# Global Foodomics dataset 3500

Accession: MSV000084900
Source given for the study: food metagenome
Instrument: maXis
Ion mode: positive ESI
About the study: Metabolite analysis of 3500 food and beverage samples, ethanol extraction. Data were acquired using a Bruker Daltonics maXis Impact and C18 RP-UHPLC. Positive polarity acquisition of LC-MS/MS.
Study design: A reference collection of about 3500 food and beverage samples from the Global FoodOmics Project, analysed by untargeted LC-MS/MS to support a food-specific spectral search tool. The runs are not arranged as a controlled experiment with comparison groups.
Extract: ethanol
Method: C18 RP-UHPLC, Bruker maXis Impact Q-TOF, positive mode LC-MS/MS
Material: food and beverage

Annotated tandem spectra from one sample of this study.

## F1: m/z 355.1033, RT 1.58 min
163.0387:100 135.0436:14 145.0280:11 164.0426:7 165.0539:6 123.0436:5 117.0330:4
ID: Putatively Chlorogenic Acid (C16H18O9, [M+H]+): O=C(C=Cc1ccc(O)c(O)c1)OC1CC(O)(C(=O)O)CC(O)C1O Alternative with the same formula: Cryptochlorogenic acid (O=C(C=Cc1ccc(O)c(O)c1)OC1C(O)CC(O)(C(=O)O)CC1O).
Annotated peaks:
117.0330: C8H5O+
135.0436: C8H7O2+
145.0280: C9H5O2+
163.0387: C9H7O3+ loss of C7H12O6

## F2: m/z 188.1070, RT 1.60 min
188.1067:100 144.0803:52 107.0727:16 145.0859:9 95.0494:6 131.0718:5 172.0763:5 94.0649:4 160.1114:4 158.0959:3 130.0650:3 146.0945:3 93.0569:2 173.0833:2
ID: Composition C12H14NO+; not identified further.
Annotated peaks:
94.0649: C6H8N+ loss of C6H6O
95.0494: C6H7O+ loss of C6H7N
107.0727: C7H9N+•
130.0650: C9H8N+ loss of C3H6O
131.0718: C9H9N+•
144.0803: C10H10N+ loss of C2H4O
158.0959: C11H12N+ loss of CH2O
160.1114: C11H14N+ loss of CO
172.0763: C11H10NO+ loss of CH4
188.1067: precursor

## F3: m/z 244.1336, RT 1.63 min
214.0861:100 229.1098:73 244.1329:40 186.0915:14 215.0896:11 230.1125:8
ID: Likely formula C15H17NO2 ([M+H]+, ion C15H18NO2+).
Candidates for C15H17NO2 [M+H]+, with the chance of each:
5,8-dimethoxy-1,2,3,4-tetrahydroacridine, COc1ccc(OC)c2nc3c(cc12)CCCC3: 13%
something else: 87%
Annotated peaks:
186.0915: C12H12NO+ loss of C3H6O
214.0861: C13H12NO2+ loss of C2H6
229.1098: C14H15NO2+•
244.1329: precursor

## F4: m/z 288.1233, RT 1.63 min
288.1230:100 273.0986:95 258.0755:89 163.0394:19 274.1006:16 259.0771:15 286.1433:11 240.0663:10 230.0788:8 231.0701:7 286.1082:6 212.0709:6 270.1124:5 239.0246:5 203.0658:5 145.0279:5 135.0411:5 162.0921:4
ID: Likely formula C16H17NO4 ([M+H]+, ion C16H18NO4+).
Candidates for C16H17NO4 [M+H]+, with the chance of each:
1,2,7,8-tetramethoxy-9H-carbazole, COc1ccc2c([nH]c3c(OC)c(OC)ccc32)c1OC: 9%
1,5,6,7-tetramethoxy-9H-carbazole, COc1cc2[nH]c3c(OC)cccc3c2c(OC)c1OC: 7%
1,2,3,4-tetramethoxy-9H-carbazole, COc1c(OC)c(OC)c2c([nH]c3ccccc32)c1OC: 7%
1,2,3,8-tetramethoxy-9H-carbazole, COc1cc2c([nH]c3c(OC)cccc32)c(OC)c1OC: 5%
1,2,4,8-tetramethoxy-9H-carbazole, COc1cc(OC)c2c([nH]c3c(OC)cccc32)c1OC: 5%
something else: 67%
Annotated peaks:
145.0279: C9H5O2+ loss of C7H13NO2
162.0921: C10H12NO+ loss of C6H6O3
163.0394: C9H7O3+ loss of C7H11NO
212.0709: C13H10NO2+ loss of C3H8O2
240.0663: C14H10NO3+ loss of C2H8O
258.0755: C14H12NO4+ loss of C2H6
270.1124: C16H16NO3+ loss of H2O
273.0986: C15H15NO4+•
288.1230: precursor

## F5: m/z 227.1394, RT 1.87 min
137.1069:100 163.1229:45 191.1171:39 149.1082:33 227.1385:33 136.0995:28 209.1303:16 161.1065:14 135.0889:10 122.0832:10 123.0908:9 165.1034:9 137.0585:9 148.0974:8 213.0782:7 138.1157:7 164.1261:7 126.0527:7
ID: Likely formula C11H18N2O3 ([M+H]+, ion C11H19N2O3+).
Annotated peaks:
122.0832: C7H10N2+•
123.0908: C7H11N2+ loss of C4H8O3
136.0995: C8H12N2+•
137.1069: C8H13N2+ loss of C3H6O3
148.0974: C6H14NO3+ loss of C5H5N
161.1065: C10H13N2+ loss of CH6O3
163.1229: C10H15N2+ loss of CH2O2 + H2O
191.1171: C11H15N2O+ loss of 2 H2O
227.1385: precursor

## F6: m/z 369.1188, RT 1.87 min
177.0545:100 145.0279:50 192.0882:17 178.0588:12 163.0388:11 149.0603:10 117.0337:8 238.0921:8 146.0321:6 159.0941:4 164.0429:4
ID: [M+H]+ of C17H20O9: 3-O-Feruloylquinic acid, COc1cc(C=CC(=O)OC2CC(O)(C(=O)O)CC(O)C2O)ccc1O, or an isomer much like it.
Candidates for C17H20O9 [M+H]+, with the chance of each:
3-O-Feruloylquinic acid, COc1cc(C=CC(=O)OC2CC(O)(C(=O)O)CC(O)C2O)ccc1O: 34%
COc1ccc(C=CC(=O)OC2CC(O)(C(=O)O)CC(O)C2O)cc1O: 8%
4-Feruloylquinic acid, COc1cc(C=CC(=O)OC2C(O)CC(O)(C(=O)O)CC2O)ccc1O: 4%
something else: 54%
Annotated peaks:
117.0337: C8H5O+
145.0279: C9H5O2+
149.0603: C9H9O2+
163.0388: C9H7O3+
177.0545: C10H9O3+ loss of C7H12O6

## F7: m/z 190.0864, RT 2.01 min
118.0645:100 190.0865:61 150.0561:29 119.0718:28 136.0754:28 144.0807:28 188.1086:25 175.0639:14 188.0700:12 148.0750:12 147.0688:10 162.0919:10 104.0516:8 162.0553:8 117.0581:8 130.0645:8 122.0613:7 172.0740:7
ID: Likely formula C11H11NO2 ([M+H]+, ion C11H12NO2+).
Annotated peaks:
118.0645: C8H8N+ loss of C3H4O2
119.0718: C8H9N+•
130.0645: C9H8N+ loss of C2H4O2
136.0754: C8H10NO+ loss of C3H2O
144.0807: C10H10N+ loss of CH2O2
148.0750: C9H10NO+ loss of C2H2O
162.0553: C9H8NO2+ loss of C2H4
162.0919: C10H12NO+ loss of CO
190.0865: precursor

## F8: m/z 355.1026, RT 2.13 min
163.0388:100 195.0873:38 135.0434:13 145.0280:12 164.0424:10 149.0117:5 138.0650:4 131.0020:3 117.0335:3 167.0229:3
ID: [M+H]+ of C16H18O9. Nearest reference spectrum Chlorogenic Acid, O=C(C=Cc1ccc(O)c(O)c1)OC1CC(O)(C(=O)O)CC(O)C1O; the fit is partial, so an isomer is as likely. Alternative with the same formula: Cryptochlorogenic acid (O=C(C=Cc1ccc(O)c(O)c1)OC1C(O)CC(O)(C(=O)O)CC1O).
Annotated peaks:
117.0335: C8H5O+
135.0434: C8H7O2+
145.0280: C9H5O2+
163.0388: C9H7O3+ loss of C7H12O6

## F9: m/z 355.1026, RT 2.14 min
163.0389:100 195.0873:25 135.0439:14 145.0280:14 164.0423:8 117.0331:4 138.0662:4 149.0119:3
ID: Chlorogenic Acid, C16H18O9, [M+H]+, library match (level 2). SMILES O=C(C=Cc1ccc(O)c(O)c1)OC1CC(O)(C(=O)O)CC(O)C1O The isomer Cryptochlorogenic acid (O=C(C=Cc1ccc(O)c(O)c1)OC1C(O)CC(O)(C(=O)O)CC1O) fits about as well.
Annotated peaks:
117.0331: C8H5O+
135.0439: C8H7O2+
145.0280: C9H5O2+
163.0389: C9H7O3+ loss of C7H12O6

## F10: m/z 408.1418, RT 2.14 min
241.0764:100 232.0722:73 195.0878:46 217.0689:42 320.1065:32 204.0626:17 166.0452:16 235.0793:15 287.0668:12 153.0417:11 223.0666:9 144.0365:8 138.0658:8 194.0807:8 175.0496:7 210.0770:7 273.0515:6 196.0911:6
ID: Unknown.

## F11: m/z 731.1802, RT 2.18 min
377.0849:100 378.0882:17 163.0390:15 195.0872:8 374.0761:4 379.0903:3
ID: Composition C32H36NaO18+; not identified further.
Annotated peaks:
163.0390: C9H7O3+
195.0872: C7H15O6+

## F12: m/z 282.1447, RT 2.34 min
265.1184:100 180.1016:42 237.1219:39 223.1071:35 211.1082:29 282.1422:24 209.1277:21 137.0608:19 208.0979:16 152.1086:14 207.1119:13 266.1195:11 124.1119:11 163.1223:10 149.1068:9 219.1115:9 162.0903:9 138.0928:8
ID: Tentative composition C13H20N3O4+.
Annotated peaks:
124.1119: C8H14N+ loss of C5H6N2O4
149.1068: C9H13N2+ loss of C4H7NO4
162.0903: C10H12NO+ loss of C3H8N2O3
163.1223: C10H15N2+ loss of C3H5NO4
180.1016: C10H14NO2+ loss of C3H6N2O2
207.1119: C11H15N2O2+ loss of C2H5NO2
208.0979: C11H14NO3+ loss of C2H6N2O
209.1277: C11H17N2O2+ loss of C2H3NO2
211.1082: C10H15N2O3+ loss of C3H5NO
219.1115: C12H15N2O2+ loss of CH5NO2
223.1071: C11H15N2O3+ loss of C2H5NO
237.1219: C12H17N2O3+ loss of CH3NO
265.1184: C13H17N2O4+ loss of NH3
282.1422: precursor

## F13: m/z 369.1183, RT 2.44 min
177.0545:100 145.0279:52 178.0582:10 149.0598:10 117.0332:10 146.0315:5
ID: [M+H]+ of C17H20O9: 3-O-Feruloylquinic acid, COc1cc(C=CC(=O)OC2CC(O)(C(=O)O)CC(O)C2O)ccc1O, or an isomer much like it. Likely class: Organooxygen compounds.
Candidates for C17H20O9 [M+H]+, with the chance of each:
3-O-Feruloylquinic acid, COc1cc(C=CC(=O)OC2CC(O)(C(=O)O)CC(O)C2O)ccc1O: 34%
COc1ccc(C=CC(=O)OC2CC(O)(C(=O)O)CC(O)C2O)cc1O: 8%
4-Feruloylquinic acid, COc1cc(C=CC(=O)OC2C(O)CC(O)(C(=O)O)CC2O)ccc1O: 4%
something else: 54%
Annotated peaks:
117.0332: C8H5O+
145.0279: C9H5O2+
149.0598: C9H9O2+
177.0545: C10H9O3+ loss of C7H12O6

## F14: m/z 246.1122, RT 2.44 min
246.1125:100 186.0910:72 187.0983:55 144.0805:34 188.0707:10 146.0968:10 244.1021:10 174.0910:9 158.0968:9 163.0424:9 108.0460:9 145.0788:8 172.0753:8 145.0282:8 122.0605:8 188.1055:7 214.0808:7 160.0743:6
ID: Composition C14H16NO3+; not identified further.
Annotated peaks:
122.0605: C7H8NO+ loss of C7H8O2
144.0805: C10H10N+ loss of C4H6O3
145.0282: C9H5O2+ loss of C5H11NO
146.0968: C10H12N+ loss of C4H4O3
158.0968: C11H12N+ loss of C3H4O3
172.0753: C11H10NO+ loss of C3H6O2
174.0910: C11H12NO+ loss of C3H4O2
186.0910: C12H12NO+ loss of C2H4O2
187.0983: C12H13NO+•
188.0707: C11H10NO2+ loss of C3H6O
246.1125: precursor

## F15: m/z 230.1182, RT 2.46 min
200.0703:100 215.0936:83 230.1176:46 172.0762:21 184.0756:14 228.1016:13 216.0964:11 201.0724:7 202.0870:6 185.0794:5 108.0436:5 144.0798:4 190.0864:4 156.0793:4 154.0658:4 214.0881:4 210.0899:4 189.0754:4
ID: Likely formula C14H15NO2 ([M+H]+, ion C14H16NO2+).
Annotated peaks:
108.0436: C6H6NO+ loss of C8H10O
144.0798: C10H10N+ loss of C4H6O2
154.0658: C11H8N+ loss of C3H8O2
172.0762: C11H10NO+ loss of C3H6O
184.0756: C12H10NO+ loss of C2H6O
190.0864: C11H12NO2+ loss of C3H4
200.0703: C12H10NO2+ loss of C2H6
202.0870: C12H12NO2+ loss of C2H4
215.0936: C13H13NO2+•
230.1176: precursor

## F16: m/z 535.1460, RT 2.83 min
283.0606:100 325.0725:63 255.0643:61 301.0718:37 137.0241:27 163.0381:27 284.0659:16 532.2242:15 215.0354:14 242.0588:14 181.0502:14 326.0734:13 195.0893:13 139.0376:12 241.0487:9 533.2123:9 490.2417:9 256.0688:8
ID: Composition C25H27O13+; not identified further.
Annotated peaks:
137.0241: C7H5O3+
163.0381: C9H7O3+
181.0502: C9H9O4+
241.0487: C14H9O4+
255.0643: C15H11O4+
283.0606: C16H11O5+
301.0718: C16H13O6+

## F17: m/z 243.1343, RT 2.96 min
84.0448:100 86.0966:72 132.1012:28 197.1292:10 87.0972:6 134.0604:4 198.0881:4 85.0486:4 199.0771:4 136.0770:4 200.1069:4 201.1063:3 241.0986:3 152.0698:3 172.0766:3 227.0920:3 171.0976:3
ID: Composition C11H19N2O4+; not identified further.
Candidates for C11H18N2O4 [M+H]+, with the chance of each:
Pyroglutamylleucine, CC(C)CC(NC(=O)C1CCC(=O)N1)C(=O)O: 22%
PyroglutamylIsoleucine, CCC(C)C(NC(=O)C1CCC(=O)N1)C(=O)O: 7%
something else: 71%
Annotated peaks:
84.0448: C4H6NO+ loss of C7H13NO3
86.0966: C5H12N+ loss of C6H7NO4
132.1012: C6H14NO2+ loss of C5H5NO2
134.0604: C8H8NO+ loss of C3H11NO3
197.1292: C10H17N2O2+ loss of CH2O2

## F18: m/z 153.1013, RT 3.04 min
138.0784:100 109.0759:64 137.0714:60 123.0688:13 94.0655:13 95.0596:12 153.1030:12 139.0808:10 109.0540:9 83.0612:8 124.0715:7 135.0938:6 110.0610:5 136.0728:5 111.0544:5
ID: Likely formula C8H12N2O ([M+H]+, ion C8H13N2O+).
Candidates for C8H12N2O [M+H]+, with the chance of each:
6-methyl-3-propan-2-yl-1H-pyrazin-2-one, Cc1cnc(C(C)C)c(=O)[nH]1: 7%
1-methyl-3-propan-2-ylpyrazin-2-one, CC(C)c1nccn(C)c1=O: 4%
something else: 89%
Annotated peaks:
83.0612: C4H7N2+ loss of C4H6O
94.0655: C6H8N+ loss of C2H5NO
95.0596: C5H7N2+ loss of C3H6O
109.0759: C6H9N2+ loss of C2H4O
111.0544: C5H7N2O+ loss of C3H6
137.0714: C7H9N2O+ loss of CH4
138.0784: C7H10N2O+•
153.1030: precursor

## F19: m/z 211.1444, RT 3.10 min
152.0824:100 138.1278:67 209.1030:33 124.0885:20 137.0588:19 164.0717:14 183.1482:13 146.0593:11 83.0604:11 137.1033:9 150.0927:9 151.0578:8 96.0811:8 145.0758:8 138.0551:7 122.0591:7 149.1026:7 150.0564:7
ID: Composition C11H19N2O2+; not identified further.
Annotated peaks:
83.0604: C4H7N2+ loss of C7H12O2
96.0811: C6H10N+ loss of C5H9NO2
122.0591: C7H8NO+ loss of C4H11NO
137.0588: C8H9O2+ loss of C3H10N2
138.0551: C7H8NO2+ loss of C4H11N
138.1278: C9H16N+ loss of C2H3NO2
145.0758: C9H9N2+ loss of C2H10O2
152.0824: C9H12O2+•
183.1482: C10H19N2O+ loss of CO

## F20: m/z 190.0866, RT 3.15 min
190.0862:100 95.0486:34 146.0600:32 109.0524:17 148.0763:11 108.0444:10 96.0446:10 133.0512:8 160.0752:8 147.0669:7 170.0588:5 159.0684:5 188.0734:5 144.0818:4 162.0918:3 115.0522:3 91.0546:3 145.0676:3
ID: Composition C11H12NO2+; not identified further.
Annotated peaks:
91.0546: C7H7+ loss of C4H5NO2
95.0486: C6H7O+ loss of C5H5NO
96.0446: C5H6NO+ loss of C6H6O
108.0444: C6H6NO+ loss of C5H6O
109.0524: C6H7NO+•
133.0512: C8H7NO+•
146.0600: C9H8NO+ loss of C2H4O
147.0669: C9H9NO+•
148.0763: C9H10NO+ loss of C2H2O
159.0684: C10H9NO+•
160.0752: C10H10NO+ loss of CH2O
162.0918: C10H12NO+ loss of CO
190.0862: precursor

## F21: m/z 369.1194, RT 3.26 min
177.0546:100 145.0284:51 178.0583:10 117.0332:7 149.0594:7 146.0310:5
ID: [M+H]+ of C17H20O9: 3-O-Feruloylquinic acid, COc1cc(C=CC(=O)OC2CC(O)(C(=O)O)CC(O)C2O)ccc1O, or an isomer much like it.
Candidates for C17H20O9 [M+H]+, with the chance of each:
3-O-Feruloylquinic acid, COc1cc(C=CC(=O)OC2CC(O)(C(=O)O)CC(O)C2O)ccc1O: 36%
COc1ccc(C=CC(=O)OC2CC(O)(C(=O)O)CC(O)C2O)cc1O: 8%
4-Feruloylquinic acid, COc1cc(C=CC(=O)OC2C(O)CC(O)(C(=O)O)CC2O)ccc1O: 4%
something else: 52%
Annotated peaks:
117.0332: C8H5O+
145.0284: C9H5O2+
149.0594: C9H9O2+
177.0546: C10H9O3+ loss of C7H12O6

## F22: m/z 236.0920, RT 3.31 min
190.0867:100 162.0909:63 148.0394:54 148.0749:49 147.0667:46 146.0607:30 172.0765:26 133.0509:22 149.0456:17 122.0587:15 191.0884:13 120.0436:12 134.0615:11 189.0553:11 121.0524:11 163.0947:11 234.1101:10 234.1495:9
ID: Likely formula C12H13NO4 ([M+H]+, ion C12H14NO4+).
Annotated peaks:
120.0436: C7H6NO+ loss of C5H8O3
121.0524: C7H7NO+•
146.0607: C9H8NO+ loss of C3H6O3
147.0667: C9H9NO+•
148.0394: C8H6NO2+ loss of C4H8O2
148.0749: C9H10NO+ loss of C3H4O3
162.0909: C10H12NO+ loss of C2H2O3
172.0765: C11H10NO+ loss of CH2O2 + H2O
189.0553: C11H9O3+ loss of CH5NO
190.0867: C11H12NO2+ loss of CH2O2

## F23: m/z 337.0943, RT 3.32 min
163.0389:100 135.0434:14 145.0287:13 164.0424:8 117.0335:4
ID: Likely formula C16H16O8 ([M+H]+, ion C16H17O8+). Likely class: Cinnamic acids and derivatives.
Candidates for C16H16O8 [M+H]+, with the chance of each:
Dactylifric acid, O=C(C=Cc1ccc(O)c(O)c1)OC1C=C(C(=O)O)CC(O)C1O: 14%
3-Caffeoylquinic acid lactone, O=C(C=Cc1ccc(O)c(O)c1)OC1CC2(O)CC(OC2=O)C1O: 9%
4-o-caffeoylshikimic acid, O=C(C=Cc1ccc(O)c(O)c1)OC1C(O)C=C(C(=O)O)CC1O: 7%
O=C(C=Cc1ccc(O)c(O)c1)OC12CC(O)C(O)C(C1)OC2=O: 5%
something else: 65%
Annotated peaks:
135.0434: C8H7O2+
145.0287: C9H5O2+ loss of C7H12O6
163.0389: C9H7O3+ loss of C7H10O5

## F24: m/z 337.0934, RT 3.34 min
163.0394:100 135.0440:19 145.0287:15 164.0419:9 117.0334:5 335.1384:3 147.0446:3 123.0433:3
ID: Composition C16H17O8+; not identified further.
Annotated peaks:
117.0334: C8H5O+
135.0440: C8H7O2+
145.0287: C9H5O2+ loss of C7H12O6
163.0394: C9H7O3+ loss of C7H10O5

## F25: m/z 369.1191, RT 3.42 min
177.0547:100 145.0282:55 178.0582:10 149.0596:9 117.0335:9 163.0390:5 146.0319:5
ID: [M+H]+ of C17H20O9: 3-O-Feruloylquinic acid, COc1cc(C=CC(=O)OC2CC(O)(C(=O)O)CC(O)C2O)ccc1O, or an isomer much like it.
Candidates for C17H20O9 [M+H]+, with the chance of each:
3-O-Feruloylquinic acid, COc1cc(C=CC(=O)OC2CC(O)(C(=O)O)CC(O)C2O)ccc1O: 36%
COc1ccc(C=CC(=O)OC2CC(O)(C(=O)O)CC(O)C2O)cc1O: 8%
4-Feruloylquinic acid, COc1cc(C=CC(=O)OC2C(O)CC(O)(C(=O)O)CC2O)ccc1O: 4%
something else: 52%
Annotated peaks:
117.0335: C8H5O+
145.0282: C9H5O2+
149.0596: C9H9O2+
163.0390: C9H7O3+
177.0547: C10H9O3+ loss of C7H12O6

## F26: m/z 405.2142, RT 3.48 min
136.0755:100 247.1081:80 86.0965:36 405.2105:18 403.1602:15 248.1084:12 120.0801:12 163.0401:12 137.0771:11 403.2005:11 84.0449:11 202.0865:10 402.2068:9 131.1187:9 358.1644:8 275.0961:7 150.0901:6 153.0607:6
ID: Likely formula C20H28N4O5 ([M+H]+, ion C20H29N4O5+).
Annotated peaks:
84.0449: C4H6NO+
86.0965: C5H12N+
120.0801: C8H10N+
131.1187: C6H15N2O+
136.0755: C8H10NO+
202.0865: C12H12NO2+
247.1081: C13H15N2O3+ loss of C7H14N2O2
405.2105: precursor

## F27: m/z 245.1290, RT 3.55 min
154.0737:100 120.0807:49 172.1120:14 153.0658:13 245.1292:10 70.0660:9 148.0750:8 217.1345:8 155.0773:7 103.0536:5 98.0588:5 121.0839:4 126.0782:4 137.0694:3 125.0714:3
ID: Composition C14H17N2O2+; not identified further. Likely class: Carboxylic acids and derivatives.
Annotated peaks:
70.0660: C4H8N+ loss of C10H9NO2
103.0536: C8H7+ loss of C6H10N2O2
120.0807: C8H10N+ loss of C6H7NO2
148.0750: C9H10NO+ loss of C5H7NO
153.0658: C7H9N2O2+ loss of C7H8
154.0737: C7H10N2O2+•
172.1120: C12H14N+ loss of C2H3NO2
217.1345: C13H17N2O+ loss of CO
245.1292: precursor

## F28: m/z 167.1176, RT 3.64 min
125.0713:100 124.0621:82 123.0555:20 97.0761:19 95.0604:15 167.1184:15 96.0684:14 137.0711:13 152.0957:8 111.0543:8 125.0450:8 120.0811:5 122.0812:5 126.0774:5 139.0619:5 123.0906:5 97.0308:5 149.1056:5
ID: Likely formula C9H14N2O ([M+H]+, ion C9H15N2O+).
Candidates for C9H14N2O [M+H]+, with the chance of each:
3-Isobutyl-2-methoxypyrazine, COc1nccnc1CC(C)C: 42%
5-methyl-3-(2-methylpropyl)-1H-pyrazin-2-one, Cc1c[nH]c(=O)c(CC(C)C)n1: 8%
1-methyl-3-(2-methylpropyl)pyrazin-2-one, CC(C)Cc1nccn(C)c1=O: 5%
Cc1cnc(CC(C)C)c(=O)[nH]1 (in silico): 3%
Cc1ncc(CC(C)C)nc1O (in silico): 3%
something else: 39%
Annotated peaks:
95.0604: C5H7N2+ loss of C4H8O
97.0761: C5H9N2+ loss of C4H6O
111.0543: C5H7N2O+ loss of C4H8
120.0811: C8H10N+ loss of CH5NO
123.0555: C6H7N2O+ loss of C3H8
123.0906: C7H11N2+ loss of C2H4O
124.0621: C6H8N2O+•
125.0713: C6H9N2O+ loss of C3H6
137.0711: C7H9N2O+ loss of C2H6
167.1184: precursor

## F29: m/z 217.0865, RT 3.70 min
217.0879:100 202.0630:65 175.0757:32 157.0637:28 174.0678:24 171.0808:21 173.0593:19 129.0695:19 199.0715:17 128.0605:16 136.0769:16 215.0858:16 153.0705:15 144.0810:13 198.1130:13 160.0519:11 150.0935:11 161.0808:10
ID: Unknown.
